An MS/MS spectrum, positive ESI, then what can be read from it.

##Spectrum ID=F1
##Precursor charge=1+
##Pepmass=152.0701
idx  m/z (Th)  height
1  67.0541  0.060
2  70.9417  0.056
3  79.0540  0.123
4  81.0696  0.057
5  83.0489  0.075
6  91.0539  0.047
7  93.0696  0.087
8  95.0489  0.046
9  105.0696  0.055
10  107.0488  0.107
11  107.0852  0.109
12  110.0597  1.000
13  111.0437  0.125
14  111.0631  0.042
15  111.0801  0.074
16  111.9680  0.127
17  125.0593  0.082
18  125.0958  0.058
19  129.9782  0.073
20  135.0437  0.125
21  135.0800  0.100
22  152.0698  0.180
Composition C8H10NO2+; not identified further. (p = 1.00). Eluted at 47 s.
Annotated peaks: m/z 67.0541 C5H7+ | m/z 79.0540 C6H7+ | m/z 81.0696 C6H9+ | m/z 83.0489 C5H7O+ | m/z 91.0539 C7H7+ | m/z 93.0696 C7H9+ | m/z 95.0489 C6H7O+ | m/z 107.0488 C7H7O+ | m/z 110.0597 C6H8NO+ | m/z 111.0437 C6H7O2+ | m/z 125.0593 C7H9O2+ | m/z 135.0437 C8H7O2+ | m/z 152.0698 C8H10NO2+ precursor

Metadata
Acquired on: Q Exactive
Sample: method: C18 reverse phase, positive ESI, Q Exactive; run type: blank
Title: Chemical and Genetic Fungal Diversity
